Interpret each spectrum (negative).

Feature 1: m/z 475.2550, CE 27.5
59.014:999[C2H3O2-] 161.024:178[C9H5O3-] 133.030:47[C8H5O2-] 313.071:36 311.056:32
Annotation: Best ion formula, uncertain: C23H39O10-.

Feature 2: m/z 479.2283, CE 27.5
145.030:999[C9H5O2-] 479.229:474[precursor] 187.040:450[C11H7O3-] 117.035:293[C8H5O-] 143.050:237[C10H7O-] 261.055:211 227.067:174 119.050:165[C8H7O-] 163.040:101[C9H7O3-] 59.014:92[C2H3O2-] 183.078:72 419.208:61[C23H31O7- (loss of C2H4O2)] 68.998:43[C3HO2-] 74.025:37 155.083:37 146.033:36 71.014:35 437.219:35 161.024:31 171.102:29 101.024:28 112.077:28 165.066:27 124.041:26 99.057:25 133.030:24 291.181:23 188.043:21
Annotation: Ion C25H35O9-, likely [M-H]- of C25H36O9; structure open.

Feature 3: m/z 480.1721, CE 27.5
61.988:999 59.014:497[C2H3O2-] 71.014:143[C3H3O2-] 89.024:80[C3H5O3-] 128.072:78[C6H10NO2-] 101.024:70[C4H5O3-] 161.024:54[C9H5O3-] 113.024:53[C5H5O3-] 73.029:52[C3H5O2-] 85.029:52[C4H5O2-] 269.045:45 109.029:40[C6H5O2-] 135.045:39 131.035:36 117.929:29 137.025:28 179.035:28 145.030:27 133.030:25 72.993:23 161.046:23 60.017:22 118.926:22 222.034:21 139.041:20
Annotation: Level 4: C19H30NO13-.

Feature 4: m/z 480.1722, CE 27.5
61.988:999 59.014:387[C2H3O2-] 154.051:124[C7H8NO3-] 148.053:116[C9H8O2-•] 163.077:69[C10H11O2-] 128.072:66[C6H10NO2-] 112.040:63[C5H6NO2-] 172.062:52[C7H10NO4-] 71.014:46[C3H3O2-] 116.928:35 110.061:33 101.024:32 113.025:30 135.045:30 161.024:26 68.050:22 85.029:20 187.098:20
Annotation: Level 4: C19H30NO13-.

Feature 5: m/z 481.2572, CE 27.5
245.043:999[C6H14O8P-] 253.217:669[C16H29O2-] 152.996:642[C3H6O5P-] 78.959:493[O3P-] 481.257:439[precursor] 171.006:191[C3H8O6P-] 254.221:59 227.033:47[C6H12O7P-] 96.970:38
Annotation: Fragments are those of a lysophosphatidylglycerol. Mass fits LPG 16:1, C22H43O9P, as [M-H]-.

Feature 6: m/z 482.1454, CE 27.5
145.030:999[C9H5O2-] 117.035:309[C8H5O-] 119.050:299[C8H7O-] 187.040:277[C11H7O3-] 143.050:254[C10H7O-] 163.040:219[C9H7O3-] 482.146:135[precursor] 205.050:82[C11H9O4-] 161.061:72[C10H9O2-] 422.124:58[C23H20NO7- (loss of C2H4O2)] 59.014:53[C2H3O2-] 146.033:41 161.046:34 71.014:32 440.134:26 68.998:22
Annotation: Ion C25H24NO9-, likely [M-H]- of C25H25NO9; structure open. Class: Organooxygen compounds.

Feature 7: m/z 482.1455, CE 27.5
145.030:999[C9H5O2-] 117.035:298[C8H5O-] 422.124:143[C23H20NO7- (loss of C2H4O2)] 482.146:123[precursor] 59.014:86[C2H3O2-] 163.040:82[C9H7O3-] 119.050:81[C8H7O-] 440.135:75 146.033:44 71.014:20 161.025:20
Annotation: Ion formula C25H24NO9-; adduct and structure open. Class: Organooxygen compounds.

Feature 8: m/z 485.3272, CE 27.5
485.327:999[precursor] 455.316:440[C29H43O4- (loss of CH2O)] 456.319:74 437.305:24 409.310:10
Annotation: Ion formula C30H45O5-; adduct and structure open.

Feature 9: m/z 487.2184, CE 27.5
59.014:999[C2H3O2-] 311.098:147[C11H19O10- (loss of C12H16O)] 75.009:135[C2H3O3-] 153.092:96[C9H13O2-] 71.014:94[C3H3O2-] 101.024:84[C4H5O3-] 235.061:76[C12H11O5-] 175.040:74[C10H7O3-] 134.037:68 193.051:64[C10H9O4-] 73.030:63[C3H5O2-] 113.025:46[C5H5O3-] 160.017:45 325.108:43 89.024:41[C3H5O3-] 427.197:40[C21H31O9- (loss of C2H4O2)] 191.072:39 161.025:36 161.045:35 83.014:34 205.123:34 367.176:33 137.025:32 411.129:31 239.092:30 176.048:28 265.096:26 85.030:25
Annotation: Ion formula C23H35O11-; adduct and structure open.

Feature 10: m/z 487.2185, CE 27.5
135.045:999[C8H7O2-] 59.014:967[C2H3O2-] 179.035:839[C9H7O4-] 161.024:644[C9H5O3-] 119.050:420[C8H7O-] 133.030:210[C8H5O2-] 323.077:204 101.024:186[C4H5O3-] 71.014:180[C3H3O2-] 237.061:173[C8H13O8-] 75.009:171[C2H3O3-] 73.029:163[C3H5O2-] 163.040:134[C9H7O3-] 145.029:130[C9H5O2-] 307.082:120 205.123:100[C13H17O2-] 89.025:98[C3H5O3-] 113.024:85[C5H5O3-] 83.014:60[C4H3O2-] 187.113:57[C13H15O-] 233.118:46[C14H17O3-] 161.046:45[C6H9O5-] 443.134:45 180.038:44 85.029:42[C4H5O2-] 187.076:41[C12H11O2-] 136.048:35 134.037:34
Annotation: Level 4: C23H36O11 | [M-H]-.

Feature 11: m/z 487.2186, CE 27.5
59.014:999[C2H3O2-] 367.176:272[C19H27O7- (loss of C4H8O4)] 153.092:235[C9H13O2-] 205.123:102[C13H17O2-] 427.198:88[C21H31O9- (loss of C2H4O2)] 152.084:86 113.024:57[C5H5O3-] 71.014:55[C3H3O2-] 101.025:49[C4H5O3-] 385.186:43 73.030:40[C3H5O2-] 368.179:40 223.134:31 138.069:29 151.076:28 161.045:28 85.029:27 89.024:24
Annotation: Ion formula C23H35O11-; adduct and structure open.

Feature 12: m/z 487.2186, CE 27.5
59.014:999[C2H3O2-] 223.134:294[C13H19O3-] 71.014:218[C3H3O2-] 487.222:85[precursor] 73.030:80[C3H5O2-] 113.025:71[C5H5O3-] 101.024:69[C4H5O3-] 135.045:65[C8H7O2-] 153.093:43[C9H13O2-] 89.024:39 179.035:37 85.030:36 165.093:32 205.124:32 57.034:30 61.988:29 72.993:28 69.035:27 109.030:26 161.046:26 103.040:23 224.139:23 83.014:22 119.035:22 161.025:21 187.113:20
Annotation: Ion formula C23H35O11-; adduct and structure open.

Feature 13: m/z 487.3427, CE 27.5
487.343:999[precursor] 425.342:154[C29H45O2- (loss of CH2O3)] 407.332:122[C29H43O- (loss of CH4O4)] 469.332:86 441.338:50[C29H45O3- (loss of CH2O2)] 423.330:34 439.322:28[C29H43O3- (loss of CH4O2)] 391.301:23[C28H39O- (loss of C2H8O4)] 426.347:21 408.335:19 205.160:16[C14H21O-] 393.320:16 457.332:16 470.336:12 443.351:10 375.270:9[C27H35O- (loss of C3H12O4)] 377.287:9[C27H37O- (loss of C3H10O4)] 405.279:9 405.320:7 442.341:7 421.311:6 97.066:5 137.098:5 373.251:5 389.285:5 403.301:5 424.331:5
Annotation: Ion formula C30H47O5-; adduct and structure open. Class: Prenol lipids.

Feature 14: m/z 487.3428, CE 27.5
457.332:999[C29H45O4- (loss of CH2O)] 487.343:895[precursor] 443.353:168[C29H47O3- (loss of CO2)] 458.336:156 444.356:28 71.048:25 469.332:21
Annotation: Ion formula C30H47O5-; adduct and structure open.

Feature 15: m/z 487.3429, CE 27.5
487.343:999[precursor] 407.332:837[C29H43O- (loss of CH4O4)] 469.332:587[C30H45O4- (loss of H2O)] 453.338:407 423.328:196[C29H43O2- (loss of CH2O2 + H2O)] 409.350:191 59.985:163 60.993:133[CHO3-] 427.361:131 425.344:122[C29H45O2- (loss of CH2O3)] 470.335:112 408.334:103 455.317:92[C29H43O4- (loss of CH4O)] 467.317:64 454.341:53 76.988:52[CHO4-] 410.352:39 424.333:38 443.353:36[C29H47O3- (loss of CO2)] 441.338:33 405.319:31 80.027:30 391.303:27 399.328:26 428.365:26 449.307:25 421.312:23 71.050:20
Annotation: Ion formula C30H47O5-; adduct and structure open. Class: Prenol lipids.

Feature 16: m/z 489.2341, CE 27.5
59.014:999[C2H3O2-] 177.092:118[C11H13O2-] 101.024:75[C4H5O3-] 95.050:51[C6H7O-] 71.014:47[C3H3O2-] 73.029:43[C3H5O2-] 113.025:37 161.046:31 221.084:30 83.050:26 81.035:25 89.024:25 109.066:22
Annotation: Ion formula C23H37O11-; adduct and structure open.

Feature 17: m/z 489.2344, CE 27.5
59.014:999[C2H3O2-] 71.014:45[C3H3O2-] 101.024:36 73.030:28 113.024:26 263.044:22 369.192:22 429.216:20
Annotation: Ion formula C23H37O11-; adduct and structure open.

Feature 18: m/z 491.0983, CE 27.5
179.035:999[C9H7O4-] 135.045:908[C8H7O2-] 161.025:272[C9H5O3-] 267.066:129[C16H11O4-] 311.056:101 133.030:71[C8H5O2-] 180.039:51 149.024:49[C8H5O3-] 136.048:31 109.029:30 134.037:25
Annotation: Ion C26H19O10-, likely [M-H]- of C26H20O10; structure open.
Candidates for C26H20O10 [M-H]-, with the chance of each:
- O=C(C=Cc1ccc2c(c1)OC(C(=O)O)C(c1ccc(O)c(O)c1)O2)OC=Cc1ccc(O)c(O)c1 9%
- O=C(O)C=Cc1ccc2c(c1)OC(c1cc(O)c(O)cc1C=CC(=O)O)C(c1ccc(O)c(O)c1)O2 6%
- O=C(C=Cc1ccc2c(c1)OC(c1ccc(O)c(O)c1)C(C(=O)O)O2)OC=Cc1ccc(O)c(O)c1 5%
- O=C(O)C=Cc1ccc(OC2Oc3ccc(C=CC(=O)O)cc3OC2c2ccc(O)c(O)c2)c(O)c1 4%
- none of these 76%

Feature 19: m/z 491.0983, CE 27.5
179.035:999[C9H7O4-] 135.045:827[C8H7O2-] 161.024:242[C9H5O3-] 267.066:157[C16H11O4-] 311.056:119[C17H11O6- (loss of C9H8O4)] 133.030:75[C8H5O2-] 180.038:47 149.025:41[C8H5O3-] 109.029:36 136.049:31 134.038:20 150.032:20 341.067:20
Annotation: Ion C26H19O10-, likely [M-H]- of C26H20O10; structure open.
Candidates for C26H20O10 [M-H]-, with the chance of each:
- O=C(C=Cc1ccc2c(c1)OC(C(=O)O)C(c1ccc(O)c(O)c1)O2)OC=Cc1ccc(O)c(O)c1 9%
- O=C(O)C=Cc1ccc2c(c1)OC(c1cc(O)c(O)cc1C=CC(=O)O)C(c1ccc(O)c(O)c1)O2 6%
- O=C(C=Cc1ccc2c(c1)OC(c1ccc(O)c(O)c1)C(C(=O)O)O2)OC=Cc1ccc(O)c(O)c1 5%
- O=C(O)C=Cc1ccc(OC2Oc3ccc(C=CC(=O)O)cc3OC2c2ccc(O)c(O)c2)c(O)c1 4%
- none of these 76%

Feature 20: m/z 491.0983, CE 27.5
179.035:999[C9H7O4-] 135.045:944[C8H7O2-] 267.066:247[C16H11O4-] 311.056:192[C17H11O6- (loss of C9H8O4)] 161.024:166[C9H5O3-] 133.030:55[C8H5O2-] 136.049:44 180.038:44 149.024:42[C8H5O3-] 109.029:37 134.038:27 283.062:27 268.069:25
Annotation: Ion C26H19O10-, likely [M-H]- of C26H20O10; structure open.
Candidates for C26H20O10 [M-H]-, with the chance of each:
- O=C(C=Cc1ccc2c(c1)OC(C(=O)O)C(c1ccc(O)c(O)c1)O2)OC=Cc1ccc(O)c(O)c1 9%
- O=C(O)C=Cc1ccc2c(c1)OC(c1cc(O)c(O)cc1C=CC(=O)O)C(c1ccc(O)c(O)c1)O2 6%
- O=C(C=Cc1ccc2c(c1)OC(c1ccc(O)c(O)c1)C(C(=O)O)O2)OC=Cc1ccc(O)c(O)c1 5%
- O=C(O)C=Cc1ccc(OC2Oc3ccc(C=CC(=O)O)cc3OC2c2ccc(O)c(O)c2)c(O)c1 4%
- none of these 76%

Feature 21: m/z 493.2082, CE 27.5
145.030:999[C9H5O2-] 117.035:306[C8H5O-] 493.208:235[precursor] 163.040:109[C9H7O3-] 59.014:76[C2H3O2-] 119.050:72[C8H7O-] 161.024:46[C9H5O3-] 146.033:41 433.188:26 135.045:20
Annotation: Ion C25H33O10-, likely [M-H]- of C25H34O10; structure open.

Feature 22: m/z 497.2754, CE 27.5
497.276:999[precursor] 59.014:809[C2H3O2-] 73.029:486[C3H5O2-] 71.014:477[C3H3O2-] 101.024:448[C4H5O3-] 275.201:279[C18H27O2-] 455.265:260[C24H39O8- (loss of C2H2O)] 83.014:150[C4H3O2-] 113.024:130[C5H5O3-] 437.254:127[C24H37O7- (loss of C2H4O2)] 89.024:100[C3H5O3-] 161.024:100[C9H5O3-] 293.212:99[C18H29O3-] 85.029:97[C4H5O2-] 161.045:53[C6H9O5-] 133.030:42[C8H5O2-] 222.053:38 456.269:34 72.993:32 119.035:32 143.035:32 223.170:31 131.035:27 277.216:27 87.009:26 55.019:24 95.014:24 135.045:24
Annotation: Ion formula C26H41O9-; adduct and structure open.

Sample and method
Source given for the study: Perilla frutescens
Instrument: Q Exactive
Study: Reference metabolome of Perilla frutescens, several tissues, redundant spectra removed
